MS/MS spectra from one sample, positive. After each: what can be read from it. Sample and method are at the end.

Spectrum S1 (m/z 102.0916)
55.0551 35
57.0708 81 C4H9+ loss of CH3NO
58.0660 407 C3H8N+ loss of C2H4O
71.0499 61 C4H7O+ loss of CH5N
72.0818 171 C4H10N+ loss of CH2O
74.0971 999 C4H12N+ loss of CO
75.1004 34
85.0288 119
87.0681 68
Assignment: Ion formula C5H12NO+; adduct and structure open. (p = 1.00). RT = 8.9 min CE 30.

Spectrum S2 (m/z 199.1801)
57.0709 26 C4H9+
58.0659 32 C3H8N+
69.0707 60 C5H9+
72.0451 57 C3H6NO+
73.0402 579 C2H5N2O+
74.0971 582 C4H12N+
81.0706 26 C6H9+
83.0861 78 C6H11+
85.0660 31 C5H9O+
87.0558 24 C3H7N2O+
93.0707 39 C7H9+
95.0862 29 C7H11+
100.0759 201 C5H10NO+ loss of C6H13N
101.0718 36 C4H9N2O+ loss of C7H14
106.9640 37
107.0858 27 C8H11+ loss of C3H12N2O
111.1176 45 C8H15+ loss of C3H8N2O
121.1010 48 C9H13+ loss of C2H10N2O
123.0803 35
135.0802 27
139.1127 36 C9H15O+ loss of C2H8N2
143.1173 27
152.9699 35
153.0920 40
163.1483 22
181.1212 31
182.1545 27 C11H20NO+ loss of NH3
199.1807 999 C11H23N2O+ precursor
Assignment: C11H23N2O+; most likely C11H22N2O as [M+H]+. No structure assigned. (p = 0.90). RT = 8.9 min CE 30.
Ranked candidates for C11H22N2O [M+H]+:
3-cyclohexyl-1,1-diethylurea, CCN(CC)C(=O)NC1CCCCC1, p=0.10
none of these, p=0.90

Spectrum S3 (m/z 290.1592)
57.0709 96 C4H9+
58.0660 999
72.0625 182
84.9604 108
97.0654 110 C6H9O+
99.0817 115 C6H11O+
101.0602 178 C5H9O2+
109.1013 105 C8H13+
113.0602 240 C6H9O2+
119.0864 194 C9H11+
120.0886 141
123.0803 147 C8H11O+
124.9428 106
127.0758 230 C7H11O2+
139.1128 112 C9H15O+
140.1439 628
167.1067 161 C10H15O2+
169.0869 619 C9H13O3+
177.0908 171 C11H13O2+
195.1013 377
209.1173 138 C12H17O3+ loss of CH7NO3
213.1115 131
227.1279 223 C12H19O4+ loss of CH5NO2
237.1137 177 C13H17O4+ loss of 2 H2O + NH3
255.1236 138 C13H19O5+ loss of H2O + NH3
Assignment: Ion formula C13H24NO6+; adduct and structure open. (p = 0.99). RT = 9.0 min CE 30.

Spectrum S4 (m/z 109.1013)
67.0551 999 C5H7+ loss of C3H6
79.0549 261 C6H7+ loss of C2H6
81.0707 620 C6H9+ loss of C2H4
109.1014 829 C8H13+ precursor
Assignment: Ion formula C8H13+; adduct and structure open. (p = 1.00). RT = 9.1 min CE 30.

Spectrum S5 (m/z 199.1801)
69.0707 59 C5H9+
71.0499 30 C4H7O+
71.8865 22
72.0452 65 C3H6NO+
73.0408 646 C2H5N2O+
74.0971 609 C4H12N+
81.0706 38 C6H9+
83.0862 72 C6H11+
85.0652 24
87.0566 22
93.0707 35 C7H9+
95.0862 26 C7H11+
97.0653 34 C6H9O+
100.0759 207 C5H10NO+ loss of C6H13N
101.0718 32 C4H9N2O+ loss of C7H14
106.9640 48
107.0858 33 C8H11+ loss of C3H12N2O
109.1013 26 C8H13+ loss of C3H10N2O
111.1176 41 C8H15+ loss of C3H8N2O
121.1010 45 C9H13+ loss of C2H10N2O
123.0816 49
125.0594 22
135.0802 27
139.0754 23
152.9699 39
181.0865 25
182.1545 37 C11H20NO+ loss of NH3
199.1807 999 C11H23N2O+ precursor
Assignment: C11H23N2O+; most likely C11H22N2O as [M+H]+. No structure assigned. (p = 0.91). RT = 9.1 min CE 30.
Ranked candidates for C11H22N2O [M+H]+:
3-cyclohexyl-1,1-diethylurea, CCN(CC)C(=O)NC1CCCCC1, p=0.10
none of these, p=0.90

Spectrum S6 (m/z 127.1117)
53.9474 45
57.0709 148 C4H9+ loss of C4H6O
67.0552 568 C5H7+ loss of C3H8O
69.0707 357 C5H9+ loss of C3H6O
71.0499 79 C4H7O+ loss of C4H8
81.0707 239 C6H9+ loss of C2H6O
82.0656 114
83.0861 95 C6H11+ loss of C2H4O
85.0518 99
100.0769 78
109.1013 999 C8H13+ loss of H2O
110.1058 65
113.0203 82
Assignment: C8H15O+; most likely C8H14O as [M+H]+. No structure assigned. Class: Organooxygen compounds. (p = 0.96). RT = 9.1 min CE 30.
Ranked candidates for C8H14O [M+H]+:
sulcatone, CC(=O)CCC=C(C)C, p=0.26
5-Octen-2-one, CCC=CCCC(C)=O, p=0.05
3,5-dimethylcyclohexanone, CC1CC(=O)CC(C)C1, p=0.04
5-Methyl-5-hepten-2-one, CC=C(C)CCC(C)=O, p=0.03
none of these, p=0.62

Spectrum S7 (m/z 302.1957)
58.0659 999 C3H8N+
97.0654 384 C6H9O+
109.1024 469 C8H13+
123.0803 376 C8H11O+
132.1003 313
140.1440 658 C9H18N+
141.0913 317 C8H13O2+
183.1025 349 C10H15O3+
236.2056 284
Assignment: Ion formula C15H28NO5+; adduct and structure open. (p = 0.95). RT = 9.2 min CE 30.
Ranked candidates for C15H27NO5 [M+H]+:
C[N+](C)(C)CC(O)(CC(=O)[O-])C(=O)CCCCCCC=O, p=0.06
2-(2,2,6,6-tetramethylpiperidin-4-yl)oxyhexanedioic acid, CC1(C)CC(OC(CCCC(=O)O)C(=O)O)CC(C)(C)N1, p=0.04
none of these, p=0.90

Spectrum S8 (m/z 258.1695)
58.0663 112
67.0551 125 C5H7+
69.0706 158 C5H9+
81.0707 258 C6H9+
94.0656 163
95.0862 318 C7H11+
101.0602 303 C5H9O2+
109.1013 294 C8H13+
110.0609 311
111.0809 370 C7H11O+
113.0600 622 C6H9O2+
121.1023 159 C9H13+
122.0610 238
123.0803 255 C8H11O+
135.1175 165 C10H15+
139.0754 159 C8H11O2+
149.1319 133
151.1489 201 C11H19+
159.1175 406 C12H15+ loss of CH9NO4
161.1334 113 C12H17+ loss of CH7NO4
171.1492 124
177.1283 999 C12H17O+ loss of CH7NO3
179.1447 180 C12H19O+ loss of CH5NO3
194.1536 215
195.1375 417
205.1228 213 C13H17O2+ loss of 2 H2O + NH3
223.1329 386 C13H19O3+ loss of H2O + NH3
241.1433 171
Assignment: Ion formula C13H24NO4+; adduct and structure open. (p = 0.93). RT = 9.2 min CE 30.

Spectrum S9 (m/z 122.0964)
79.0549 28 C6H7+ loss of C2H5N
80.0502 45 C5H6N+ loss of C3H6
81.0707 19 C6H9+ loss of C2H3N
90.9037 12
94.0656 12 C6H8N+ loss of C2H4
96.0449 12
122.0968 999 C8H12N+ precursor
Assignment: Ion formula C8H12N+; adduct and structure open. (p = 0.95). RT = 9.2 min CE 30.

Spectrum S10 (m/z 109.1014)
55.0553 69 C4H7+ loss of C4H6
67.0552 999 C5H7+ loss of C3H6
69.0706 41 C5H9+ loss of C3H4
79.0549 44 C6H7+ loss of C2H6
81.0708 299 C6H9+ loss of C2H4
107.0858 49
109.1013 962 C8H13+ precursor
Assignment: Ion formula C8H13+; adduct and structure open. (p = 1.00). RT = 9.3 min CE 30.

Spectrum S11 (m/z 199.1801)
57.0709 35 C4H9+
61.0404 65
69.0708 97 C5H9+
71.0499 31 C4H7O+
72.0452 72 C3H6NO+
73.0402 722 C2H5N2O+
74.0971 765 C4H12N+
81.0706 48 C6H9+
83.0861 161 C6H11+
85.0652 28
93.0707 30
95.0862 31 C7H11+
97.0653 32 C6H9O+
100.0760 245 C5H10NO+ loss of C6H13N
106.9640 45
107.0858 26
111.1176 51 C8H15+ loss of C3H8N2O
121.1011 65 C9H13+ loss of C2H10N2O
123.0803 36
125.0965 27
139.0754 36
152.9699 30
153.0920 51
156.1759 27
169.1224 45
181.1235 24
182.1545 38 C11H20NO+ loss of NH3
199.1808 999 C11H23N2O+ precursor
Assignment: C11H23N2O+; most likely C11H22N2O as [M+H]+. No structure assigned. (p = 0.91). RT = 9.3 min CE 30.
Ranked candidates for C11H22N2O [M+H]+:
3-cyclohexyl-1,1-diethylurea, CCN(CC)C(=O)NC1CCCCC1, p=0.10
none of these, p=0.90

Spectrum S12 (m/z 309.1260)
59.0614 43 C2H7N2+
91.0551 25
100.0399 64 C4H6NO2+
104.0536 25
128.0529 349 C6H10NS+
136.0760 127 C8H10NO+
146.0638 61 C6H12NOS+
174.0591 999 C7H12NO2S+
175.0614 31
177.1019 142
263.1215 177 C14H19N2OS+ loss of CH2O2
309.1277 270 C15H21N2O3S+ precursor
Assignment: Ion formula C15H21N2O3S+; adduct and structure open. (p = 1.00). RT = 9.3 min CE 30.

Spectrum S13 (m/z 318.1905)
58.0659 96
88.0762 224
95.0862 111 C7H11+
97.0654 599 C6H9O+
99.0442 999 C5H7O2+
101.0602 201 C5H9O2+
109.0657 138 C7H9O+
111.0443 142 C6H7O2+
113.0602 148 C6H9O2+
115.0764 245 C6H11O2+
123.0803 107 C8H11O+
137.0963 102 C9H13O+
139.1128 97 C9H15O+
141.0913 83 C8H13O2+
157.0869 239 C8H13O3+
160.0430 565
177.0908 79
265.1452 94 C15H21O4+ loss of 2 H2O + NH3
Assignment: Ion formula C15H28NO6+; adduct and structure open. (p = 0.99). RT = 9.4 min CE 30.

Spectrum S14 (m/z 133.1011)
56.9431 154
72.9378 84
74.9537 80
86.0969 67
87.1013 29
88.0221 384
88.9696 27
90.9489 127
91.0551 32
93.0707 70 C7H9+ loss of C3H4
102.9479 31
104.9642 228
105.0703 999 C8H9+ loss of C2H4
106.0736 60
118.9436 91
122.9742 31
133.1008 702 C10H13+ precursor
Assignment: Ion formula C10H13+; adduct and structure open. (p = 0.99). RT = 9.4 min CE 30.

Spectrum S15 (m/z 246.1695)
55.0551 94 C4H7+
57.0709 106 C4H9+
58.0659 999 C3H8N+
71.0499 103 C4H7O+
95.0862 123 C7H11+
97.0654 92 C6H9O+
99.0452 117 C5H7O2+
111.0443 180 C6H7O2+
125.0966 105 C8H13O+
127.1125 167 C8H15O+
131.0710 113 C6H11O3+
140.1437 634 C9H18N+
161.0966 187 C11H13O+ loss of CH11NO3
184.1362 101
185.1188 240 C10H17O3+ loss of C2H7NO
213.1115 139
Assignment: Ion formula C12H24NO4+; adduct and structure open. (p = 0.98). RT = 9.4 min CE 30.

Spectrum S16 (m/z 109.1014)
55.0552 71 C4H7+ loss of C4H6
67.0552 980 C5H7+ loss of C3H6
68.0583 30
69.0706 32
79.0549 33
81.0707 314 C6H9+ loss of C2H4
107.0860 48
109.1013 999 C8H13+ precursor
Assignment: Ion formula C8H13+; adduct and structure open. (p = 1.00). RT = 9.4 min CE 30.

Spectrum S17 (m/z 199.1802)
55.0551 36 C4H7+
57.0709 36 C4H9+
61.0405 65
69.0706 117 C5H9+
71.0499 37 C4H7O+
72.0451 71 C3H6NO+
73.0408 753 C2H5N2O+
74.0971 790 C4H12N+
79.0549 28
81.0706 49 C6H9+
83.0862 139 C6H11+
95.0862 28
97.0653 38 C6H9O+
100.0760 263 C5H10NO+ loss of C6H13N
107.0848 28
109.1013 29
111.1176 64 C8H15+ loss of C3H8N2O
121.1010 48 C9H13+ loss of C2H10N2O
123.0803 36
129.1023 31
135.1175 30
139.0754 49
152.9699 32
153.0920 40
156.1741 33
163.1483 32
182.1545 34 C11H20NO+ loss of NH3
199.1807 999 C11H23N2O+ precursor
Assignment: C11H23N2O+; most likely C11H22N2O as [M+H]+. No structure assigned. (p = 0.91). RT = 9.5 min CE 30.
Ranked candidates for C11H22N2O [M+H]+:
3-cyclohexyl-1,1-diethylurea, CCN(CC)C(=O)NC1CCCCC1, p=0.10
none of these, p=0.90

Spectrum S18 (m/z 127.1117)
57.0709 281 C4H9+ loss of C4H6O
67.0551 667 C5H7+ loss of C3H8O
69.0706 289 C5H9+ loss of C3H6O
71.0499 120 C4H7O+ loss of C4H8
81.0707 264 C6H9+ loss of C2H6O
82.0663 138
85.0652 197 C5H9O+ loss of C3H6
88.0989 79
100.0759 137
109.1013 999 C8H13+ loss of H2O
113.0191 125
113.9640 85
Assignment: C8H15O+; most likely C8H14O as [M+H]+. No structure assigned. Class: Organooxygen compounds. (p = 0.95). RT = 9.5 min CE 30.
Ranked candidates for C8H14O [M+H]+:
sulcatone, CC(=O)CCC=C(C)C, p=0.44
5-Octen-2-one, CCC=CCCC(C)=O, p=0.05
3,5-dimethylcyclohexanone, CC1CC(=O)CC(C)C1, p=0.04
5-Methyl-5-hepten-2-one, CC=C(C)CCC(C)=O, p=0.03
none of these, p=0.44

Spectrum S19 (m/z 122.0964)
59.0622 13
79.0549 33 C6H7+ loss of C2H5N
80.0502 29 C5H6N+ loss of C3H6
90.9037 20
92.9244 12
122.0968 999 C8H12N+ precursor
Assignment: Ion formula C8H12N+; adduct and structure open. (p = 0.92). RT = 9.5 min CE 30.
Ranked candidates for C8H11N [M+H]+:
2-prop-1-enyl-2,3-dihydropyridine, CC=CC1CC=CC=N1, p=0.14
none of these, p=0.86

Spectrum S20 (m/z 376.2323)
58.0659 259
88.0762 465
97.0654 629 C6H9O+
99.0442 999 C5H7O2+
101.0602 316 C5H9O2+
115.0752 369 C6H11O2+
123.0803 579 C8H11O+
157.0851 355
169.0869 208 C9H13O3+
176.9902 206
253.1333 482
254.1332 616
322.2430 216
Assignment: Ion formula C18H34NO7+; adduct and structure open. (p = 0.95). RT = 9.5 min CE 30.

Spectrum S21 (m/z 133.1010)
53.0339 23
56.9431 145
72.9378 65
74.9537 85
86.0969 63
88.0222 335
88.9688 58
90.9481 89
93.0707 78 C7H9+ loss of C3H4
102.9489 32
104.9643 233
105.0705 999 C8H9+ loss of C2H4
106.0736 54
109.0894 25
118.9426 131
122.9742 44
133.1010 715 C10H13+ precursor
Assignment: Ion formula C10H13+; adduct and structure open. (p = 0.99). RT = 9.5 min CE 30.

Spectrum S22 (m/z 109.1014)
55.0552 63 C4H7+ loss of C4H6
67.0552 999 C5H7+ loss of C3H6
68.0583 32
69.0706 38
79.0549 50 C6H7+ loss of C2H6
81.0707 294 C6H9+ loss of C2H4
107.0858 45
109.1013 990 C8H13+ precursor
Assignment: Ion formula C8H13+; adduct and structure open. (p = 1.00). RT = 9.6 min CE 30.

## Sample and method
Organism or sample type: Homo sapiens
Instrument: Agilent 6545 QTOF
Material: breast cancer cells
Genotype: KDM2B knockdown (shKDM2B)
Extract: 80% methanol
Strain: MDA-MB-231
Run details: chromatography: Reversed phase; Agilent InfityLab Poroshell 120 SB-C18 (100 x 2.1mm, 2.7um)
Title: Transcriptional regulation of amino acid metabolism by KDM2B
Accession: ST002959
